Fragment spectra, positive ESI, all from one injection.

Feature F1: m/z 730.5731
184.0724,592 C5H15NO4P+; 337.2739,217 C21H37O3+; 339.2895,855 C21H39O3+; 340.2928,255; 392.2931,242; 589.5598,472; 590.5585,181 C35H77NO3P+; 728.5078,152; 728.5558,253; 730.5774,1000 C41H81NO7P+ (precursor)
Annotation: Ion formula C41H81NO7P+; adduct and structure open. Observed at 14.3 min.

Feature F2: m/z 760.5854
184.0734,1000 C5H15NO4P+; 339.2910,81; 617.5781,36; 619.6039,46 C41H79O3+; 620.6046,33; 757.5282,52; 758.0313,69; 758.5934,80; 758.6384,47; 760.5873,477 C42H83NO8P+ (precursor)
Annotation: [M+H]+ of PC 34:1, C42H82NO8P (rule-based lipid annotation). Only the total of carbons and double bonds is known. Observed at 14.3 min.

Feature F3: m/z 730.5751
184.0732,596 C5H15NO4P+; 265.2458,140; 339.2928,1000; 340.2862,200 C20H38NO3+; 392.2906,325; 727.4597,138; 728.4855,342; 728.5639,206; 728.9889,280; 730.5757,495 C41H81NO7P+ (precursor)
Annotation: Ion formula C41H81NO7P+; adduct and structure open. Class: Glycerophospholipids. Observed at 14.3 min.

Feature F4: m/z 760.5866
184.0737,1000; 186.1287,44 C13H16N+; 339.2874,143 C21H39O3+; 617.5756,46; 619.6027,74 C41H79O3+; 757.5092,57; 757.5807,68; 758.5351,76; 758.6056,111; 760.5913,352 C42H83NO8P+ (precursor)
Annotation: phosphatidylcholine; PC 34:1; C42H82NO8P; [M+H]+. Observed at 14.4 min.

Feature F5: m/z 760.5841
101.0711,136; 184.0725,1000 C5H15NO4P+; 185.0789,42 C9H13O4+; 339.2933,58; 619.5984,72 C41H79O3+; 757.5182,60; 757.5883,42; 758.0214,59; 758.5919,94; 760.5894,371 C42H83NO8P+ (precursor)
Annotation: [M+H]+ of PC 34:1, C42H82NO8P (rule-based lipid annotation). Observed at 14.4 min.

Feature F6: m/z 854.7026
125.0021,34; 184.0732,1000 C5H15NO4P+; 185.0777,39; 244.1644,17; 444.8368,18; 850.6747,29; 851.6758,21; 852.5416,19; 852.6814,24; 854.6985,385 C50H97NO7P+ (precursor)
Annotation: Lipid: PC O-42:3 (C50H96NO7P, [M+H]+). Only the total of carbons and double bonds is known. Observed at 14.4 min.

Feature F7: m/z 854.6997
184.0730,1000 C5H15NO4P+; 185.0781,100; 186.0726,15; 189.1153,29; 190.1031,17; 194.1350,20; 195.0995,18; 851.6636,20; 852.6971,50; 854.6979,314 C50H97NO7P+ (precursor)
Annotation: Lipid: PC O-42:3 (C50H96NO7P, [M+H]+). Observed at 14.6 min.

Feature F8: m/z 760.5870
97.0765,38; 98.0731,41; 101.0696,1000; 102.0721,62; 124.9983,34; 184.0728,884 C5H15NO4P+; 339.2871,84 C21H39O3+; 619.6013,52 C41H79O3+; 758.6030,101; 760.5854,245 C42H83NO8P+ (precursor)
Annotation: Fragments are those of a phosphatidylcholine. Mass fits PC 34:1, C42H82NO8P, as [M+H]+. Sum composition; the individual chains are not resolved. Observed at 14.6 min.

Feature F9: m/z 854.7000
125.0000,22; 146.9813,17; 184.0730,1000 C5H15NO4P+; 185.0753,56; 188.1161,19; 791.5903,17; 850.6700,25; 851.6769,15; 852.6815,47; 854.7009,376 C50H97NO7P+ (precursor)
Annotation: [M+H]+ of PC O-42:3, C50H96NO7P (rule-based lipid annotation). Observed at 14.6 min.

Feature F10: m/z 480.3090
83.0846,39; 121.1016,39; 149.1297,32; 265.2508,41 C18H33O+; 337.2712,342 C21H37O3+; 338.2742,117; 339.2892,1000 C21H39O3+; 340.2957,178; 341.3040,57 C21H41O3+; 480.3120,236 C23H47NO7P+ (precursor)
Annotation: lysophosphatidylethanolamine; LPE 18:1; C23H46NO7P; [M+H]+. Double-bond position and branching are not determined. Observed at 14.6 min.

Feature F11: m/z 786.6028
124.0868,37; 184.0731,1000 C5H15NO4P+; 185.0765,46; 339.2897,26; 341.3045,28; 603.5347,65 C39H71O4+; 604.5384,28; 605.5521,398 C39H73O4+; 606.5548,97; 786.6010,286 C44H85NO8P+ (precursor)
Annotation: [M+H]+ of PC 36:2, C44H84NO8P (rule-based lipid annotation). Sum composition; the individual chains are not resolved. Observed at 14.6 min.

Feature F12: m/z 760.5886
101.0706,169; 184.0734,1000 C5H15NO4P+; 185.0750,52; 339.2901,94 C21H39O3+; 420.3248,40; 577.5255,66 C34H74O4P+; 617.5891,46 C41H77O3+; 619.6038,74 C41H79O3+; 758.6103,69; 760.5855,399 C42H83NO8P+ (precursor)
Annotation: Lipid PC 34:1 (C42H82NO8P, [M+H]+); chains and positions are not fixed. Observed at 14.6 min.

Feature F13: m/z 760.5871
101.0698,155; 124.9989,86 C2H6O4P+; 184.0730,1000 C5H15NO4P+; 185.0779,51; 339.2936,47; 577.5142,49; 619.5928,39; 758.0118,38; 758.6041,84; 760.5854,305 C42H83NO8P+ (precursor)
Annotation: Level 3: PC 34:1 | C42H82NO8P | [M+H]+. Only the total of carbons and double bonds is known. Observed at 14.6 min.

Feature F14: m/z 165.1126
83.0602,74 C4H7N2+; 107.0588,133 C6H7N2+; 123.0924,117 C7H11N2+; 124.0855,119 C6H10N3+; 125.0825,196 C5H9N4+; 138.0965,67; 147.0889,89; 148.0912,124; 149.0793,53; 165.1143,1000 C8H13N4+ (precursor)
Annotation: Ion formula C8H13N4+; adduct and structure open. Observed at 14.6 min.

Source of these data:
Organism: Homo sapiens
Acquired on: maXis
Sample metadata: blank or medium control
Clinical group: cystic fibrosis
Method: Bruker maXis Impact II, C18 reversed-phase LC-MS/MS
Extract: ethyl acetate and methanol
Material: sputum
Data set: Longitudinal CF Sputum Samples
Accession: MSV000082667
